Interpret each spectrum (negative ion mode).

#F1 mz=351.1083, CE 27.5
351.1082:41(C17H19O8- (precursor)) 308.1218:52 307.1187:687(C16H19O6- (loss of CO2)) 276.0942:45 275.0928:225(C15H15O5- (loss of C2H4O3)) 232.1047:47 232.0689:57 231.1019:489
231.0663:833(C13H11O4-) 226.9942:37 213.0924:54(C14H13O2-) 204.1102:45 203.1079:389(C13H15O2-) 202.0990:42 188.0800:65 187.0764:999(C12H11O2-)
175.0759:148(C11H11O2-) 173.0600:52 172.0532:131(C11H8O2-•) 146.0370:69 135.0453:39 133.0144:53(C4H5O5-) 119.0499:59(C8H7O-) 115.0036:60(C4H3O4-)
101.0245:44(C4H5O3-) 73.0295:80(C3H5O2-) 71.0138:78(C3H3O2-) 59.0139:184(C2H3O2-)
Result: Best ion formula, uncertain: C17H19O8-.

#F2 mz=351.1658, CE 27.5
161.0246:42(C9H5O3-) 71.0138:48(C3H3O2-) 59.0138:999(C2H3O2-) 57.9756:215
Result: Composition C15H27O9-; not identified further.

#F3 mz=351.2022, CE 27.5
291.1818:39 71.0137:45(C3H3O2-) 59.0138:999(C2H3O2-)
Result: Composition C16H31O8-; not identified further.

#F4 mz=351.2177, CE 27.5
351.2175:645(C20H31O5- (precursor)) 334.2095:108 333.2073:999(C20H29O4- (loss of H2O)) 319.1442:54 315.1951:200 271.2061:120 235.1338:666(C14H19O3-) 233.1180:75(C14H17O3-)
221.1181:232(C13H17O3-) 209.1187:287(C12H17O3-) 195.1025:68(C11H15O3-) 189.1286:74(C13H17O-) 184.1097:69 178.1000:190(C11H14O2-•) 167.1076:110(C10H15O2-) 155.1080:182(C9H15O2-)
141.0922:233(C8H13O2-) 129.0922:515(C7H13O2-) 127.0763:74(C7H11O2-) 115.0765:66(C6H11O2-) 109.0656:64(C7H9O-) 99.0817:72(C6H11O-) 83.0503:182(C5H7O-) 73.0295:65(C3H5O2-)
71.0138:68(C3H3O2-) 69.0344:128(C4H5O-) 59.0138:409(C2H3O2-) 57.0345:287(C3H5O-)
Result: Likely formula C20H32O5 ([M-H]-, ion C20H31O5-).

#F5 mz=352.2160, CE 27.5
352.2161:988(C16H34NO5S- (precursor)) 308.1905:36 152.0024:52(C3H6NO4S-) 96.9601:999(HO4S-) 95.9523:64 79.9574:102
Result: Likely formula C16H35NO5S ([M-H]-, ion C16H34NO5S-). Class: Organic sulfuric acids and derivatives.
Chance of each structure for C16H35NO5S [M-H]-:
- CCCCCCCCCCCCN(CCO)CCOS(=O)(=O)O (in silico) (20%)
- other (80%)

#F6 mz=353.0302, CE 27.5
353.0300:999(C18H9O8- (precursor)) 336.0237:20 335.0196:259 325.0351:25 310.0443:18 309.1342:16 309.0404:206(C17H9O6- (loss of CO2)) 308.0303:19
307.0250:67 297.0385:26 281.0453:71(C16H9O5- (loss of C2O3)) 280.0359:14 279.0303:45 277.1082:51 265.0493:14 263.0341:30
253.0504:45(C15H9O4- (loss of C3O4)) 251.0353:33 237.0555:64(C15H9O3-) 235.0402:35 233.1182:16 225.0560:20 217.0135:60 209.0607:43
193.0655:29 177.0192:179 135.0454:34 133.0294:21
Result: Composition C18H9O8-; not identified further.

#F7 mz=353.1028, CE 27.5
353.1028:999(C20H17O6- (precursor)) 339.0826:85 338.0793:926(C19H14O6-•) 337.0712:117 324.0596:70 323.0904:68 323.0559:700(C18H11O6- (loss of C2H6)) 322.0842:243
321.0761:75 310.0841:87 307.0609:138 295.0613:316(C17H11O5- (loss of C3H6O)) 294.0895:227(C18H14O4-•) 293.0816:66 280.0696:69 279.0662:659(C17H11O4- (loss of C3H6O2))
264.0786:145 263.0711:285(C17H11O3- (loss of C3H6O3)) 262.0637:83 252.0740:60 251.0713:713(C16H11O3-) 250.0629:67 235.0762:175(C16H11O2-) 234.0682:80
233.0608:60(C16H9O2-) 223.0766:114(C15H11O2-) 207.0821:108(C15H11O-) 145.0298:62(C9H5O2-)
Result: Composition C20H17O6-; not identified further.

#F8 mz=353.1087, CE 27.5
353.1081:82(C13H21O11- (precursor)) 191.0561:244(C7H11O6-) 179.0563:58(C6H11O6-) 174.0490:35 173.0455:999(C7H9O5-) 155.0350:84(C7H7O4-) 143.0347:44(C6H7O4-) 137.0245:172(C7H5O3-)
113.0242:59(C5H5O3-) 111.0452:222(C6H7O2-) 101.0242:36 99.0452:47(C5H7O2-) 99.0088:51(C4H3O3-) 93.0346:504(C6H5O-) 89.0245:203(C3H5O3-) 85.0296:71(C4H5O2-)
83.0502:74(C5H7O-) 73.0295:198(C3H5O2-) 71.0138:147(C3H3O2-) 59.0138:192(C2H3O2-)
Result: Likely formula C13H22O11 ([M-H]-, ion C13H21O11-). Class: Organooxygen compounds.
Chance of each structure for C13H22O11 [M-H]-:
- O=C(O)C1(O)CC(O)C(OC2OC(CO)C(O)C(O)C2O)C(O)C1 (in silico) (8%)
- O=C(O)C1(OC2OC(CO)C(O)C(O)C2O)CC(O)C(O)C(O)C1 (in silico) (5%)
- O=C(O)C1(O)CC(O)C(O)C(OC2OC(CO)C(O)C(O)C2O)C1 (in silico) (3%)
- other (84%)

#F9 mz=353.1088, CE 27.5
353.1080:111(C13H21O11- (precursor)) 191.0561:559(C7H11O6-) 179.0559:64(C6H11O6-) 174.0483:35 173.0455:999(C7H9O5-) 155.0348:97(C7H7O4-) 143.0346:55(C6H7O4-) 137.0243:154(C7H5O3-)
135.0449:43(C8H7O2-) 129.0190:33 119.0354:43(C4H7O4-) 113.0244:55(C5H5O3-) 111.0452:172(C6H7O2-) 109.0297:49(C6H5O2-) 101.0244:107(C4H5O3-) 99.0453:65(C5H7O2-)
99.0088:50(C4H3O3-) 93.0346:603(C6H5O-) 89.0245:184(C3H5O3-) 87.0089:85(C3H3O3-) 85.0294:116(C4H5O2-) 83.0504:76(C5H7O-) 83.0139:34 73.0294:247(C3H5O2-)
71.0757:61 71.0138:241(C3H3O2-) 59.0138:251(C2H3O2-)
Result: Composition C13H21O11-; not identified further. Class: Organooxygen compounds.

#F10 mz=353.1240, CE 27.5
136.0480:38 135.0452:999(C8H7O2-) 107.0503:150(C7H7O-) 91.0553:52(C7H7-)
Result: Composition C17H21O8-; not identified further.

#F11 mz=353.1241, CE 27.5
273.0767:174(C15H13O5- (loss of C2H8O3)) 136.0478:32 135.0452:999(C8H7O2-) 107.0503:137(C7H7O-) 91.0553:42(C7H7-)
Result: Composition C17H21O8-; not identified further.

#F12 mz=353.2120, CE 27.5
353.2119:999(C23H29O3- (precursor)) 178.0954:46 177.0920:724(C11H13O2-) 164.1161:59 163.1129:952(C11H15O-) 96.9602:49
Result: Likely formula C23H30O3 ([M-H]-, ion C23H29O3-). Class: Benzene and substituted derivatives.
Chance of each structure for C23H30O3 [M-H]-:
- Cc1cc(Cc2cc(C)cc(C(C)(C)C=O)c2O)c(O)c(C(C)(C)C)c1 (in silico) (10%)
- Cc1cc(C(C)(C)C)cc(Cc2cc(C(C)(C)C)cc(C=O)c2O)c1O (9%)
- Cc1cc(Cc2cc(C=O)cc(C(C)(C)C)c2O)c(O)c(C(C)(C)C)c1 (in silico) (4%)
- bis(3-tert-butyl-2-hydroxy-5-methylphenyl)methanone, Cc1cc(C(=O)c2cc(C)cc(C(C)(C)C)c2O)c(O)c(C(C)(C)C)c1 (3%)
- other (74%)

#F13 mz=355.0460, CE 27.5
355.0450:492(C18H11O8- (precursor)) 338.0385:54 337.0353:620 312.0601:45 311.0560:450(C17H11O6- (loss of CO2)) 294.0488:82 293.0455:999(C17H9O5- (loss of CH2O3)) 292.0382:54
283.0612:65(C16H11O5- (loss of C2O3)) 283.0245:98 267.0663:343(C16H11O4- (loss of C2O4)) 265.0502:100 264.0438:34 249.0553:44 239.0714:253(C15H11O3-) 238.0623:53
237.0554:98(C15H9O3-) 225.0548:48 224.0482:37 223.0766:67(C15H11O2-) 221.0607:59(C15H9O2-) 213.0555:70 211.0759:33 211.0397:60(C13H7O3-)
209.0602:63 183.0448:39 151.0397:56 135.0456:34
Result: Likely formula C18H12O8 ([M-H]-, ion C18H11O8-).
Chance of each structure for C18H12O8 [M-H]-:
- Paeciloquinone A, O=C1c2cc(O)cc(O)c2C(=O)c2c1cc(O)c(C1CCOC1=O)c2O (33%)
- 6,6,7,7-tetrahydroxy-5-(2-oxochromen-8-yl)chromen-2-one, O=c1ccc2c(o1)=CC(O)(O)C(O)(O)C=2c1cccc2ccc(=O)oc12 (4%)
- O=C1c2cc(O)cc(O)c2C(=O)c2c1cc1c(c2O)C2CC(O)OC2O1 (4%)
- O=C1c2cc(O)cc(O)c2C(=O)c2c1cc1c(c2O)C2(O)CCOC2O1 (in silico) (3%)
- other (56%)

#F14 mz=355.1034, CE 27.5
194.0542:68 193.0505:999(C10H9O4-) 178.0272:363(C9H6O4-•) 149.0609:184(C9H9O2-) 137.0246:72(C7H5O3-) 134.0375:650(C8H6O2-•)
Result: Feruloyl Hexoside, COc1cc(C=CC(=O)OC2OC(CO)C(O)C(O)C2O)ccc1O or a close isomer (C16H20O9, [M-H]-). Class: Cinnamic acids and derivatives.
Chance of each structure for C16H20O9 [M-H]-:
- Feruloyl Hexoside, COc1cc(C=CC(=O)OC2OC(CO)C(O)C(O)C2O)ccc1O (41%)
- other (59%)

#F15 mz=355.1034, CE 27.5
194.0534:55 193.0504:999(C10H9O4-) 178.0271:220(C9H6O4-•) 149.0608:273(C9H9O2-) 137.0242:41(C7H5O3-) 135.0407:42 134.0374:966(C8H6O2-•)
Result: Feruloyl Hexoside, COc1cc(C=CC(=O)OC2OC(CO)C(O)C(O)C2O)ccc1O or a close isomer (C16H20O9, [M-H]-). Class: Cinnamic acids and derivatives.
Chance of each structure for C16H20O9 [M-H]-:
- Feruloyl Hexoside, COc1cc(C=CC(=O)OC2OC(CO)C(O)C(O)C2O)ccc1O (41%)
- other (59%)

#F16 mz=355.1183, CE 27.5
355.1185:999(C20H19O6- (precursor)) 341.0978:73 340.0951:657(C19H16O6-•) 325.0721:68(C18H13O6- (loss of C2H6)) 323.0919:45 296.1037:80 295.0974:252(C18H15O4- (loss of C2H4O2)) 282.0865:35
281.0817:279(C17H13O4- (loss of C3H6O2)) 280.0742:178(C17H12O4-•) 268.0704:47 267.0662:409(C16H11O4- (loss of C4H8O2)) 266.0586:45 265.0864:41 264.0779:28 263.0707:41
253.0869:68(C16H13O3-) 253.0499:43 252.0792:29 239.0711:113(C15H11O3-) 238.0641:34 225.0912:31 225.0552:25 224.0477:22
211.0762:38(C14H11O2-) 145.0295:76(C9H5O2-) 135.0452:100(C8H7O2-) 59.0137:22
Result: Composition C20H19O6-; not identified further.

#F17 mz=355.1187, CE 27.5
355.1188:999(C20H19O6- (precursor)) 341.0980:88 340.0950:704(C19H16O6-•) 325.0718:64(C18H13O6- (loss of C2H6)) 323.0912:53 296.1033:81 295.0977:219(C18H15O4- (loss of C2H4O2)) 282.0867:27
281.0815:260 280.0739:182(C17H12O4-•) 279.0670:23 268.0709:51 267.0660:438(C16H11O4- (loss of C4H8O2)) 266.0589:25 265.0872:34(C17H13O3- (loss of C3H6O3)) 264.0780:45
263.0703:45 253.0863:71 253.0512:40(C15H9O4-) 252.0792:35 239.0714:97(C15H11O3-) 238.0632:28 225.0921:25 225.0560:22
211.0761:38(C14H11O2-) 197.0603:28 145.0295:75(C9H5O2-) 135.0455:63(C8H7O2-)
Result: Composition C20H19O6-; not identified further.

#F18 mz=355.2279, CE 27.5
355.2278:999(C23H31O3- (precursor)) 341.2078:105 340.2040:792 338.2212:57 337.2172:468(C23H29O2- (loss of H2O)) 299.1615:53 298.1572:542(C19H22O3-•) 280.1472:29
193.0870:88(C11H13O3-) 191.1078:124(C12H15O2-) 183.1028:27 180.1113:41 179.1077:846(C11H15O2-) 178.0996:233(C11H14O2-•) 177.0921:687(C11H13O2-) 165.0924:69(C10H13O2-)
164.1167:30 164.0843:177(C10H12O2-•) 163.1128:536(C11H15O-) 163.0764:40(C10H11O2-) 161.0972:91(C11H13O-) 149.0974:83(C10H13O-) 135.0452:282(C8H7O2-) 122.0375:117(C7H6O2-•)
Result: Likely formula C23H32O3 ([M-H]-, ion C23H31O3-).

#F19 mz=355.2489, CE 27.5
355.2488:885(C20H35O5- (precursor)) 312.2626:107 311.2591:999(C19H35O3- (loss of CO2)) 229.1801:68 201.1495:40(C11H21O3-) 200.1417:144 171.1391:596(C10H19O2-) 155.1078:102(C9H15O2-)
153.1289:43(C10H17O-) 139.1130:279(C9H15O-) 137.0972:93(C9H13O-) 127.1130:540(C8H15O-) 113.0971:54(C7H13O-) 111.0816:85(C7H11O-) 97.0658:32 71.0502:48(C4H7O-)
69.0346:46(C4H5O-) 57.0345:220(C3H5O-)
Result: Likely formula C20H36O5 ([M-H]-, ion C20H35O5-).

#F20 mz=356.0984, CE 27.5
356.0983:70(C15H18NO9- (precursor)) 194.0456:153(C9H8NO4-) 192.0665:101(C10H10NO3-) 164.0714:138(C9H10NO2-) 151.0592:40 150.0559:805(C8H8NO2-) 107.0696:35 106.0662:999(C7H8N-)
Result: Likely formula C15H19NO9 ([M-H]-, ion C15H18NO9-). Class: Pyridines and derivatives.

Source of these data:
Species named by the depositors: Adiantum capillus-veneris
Instrument: Q Exactive
Title: Reference metabolome of Adiantum capillus-veneris, several tissues, redundant spectra removed
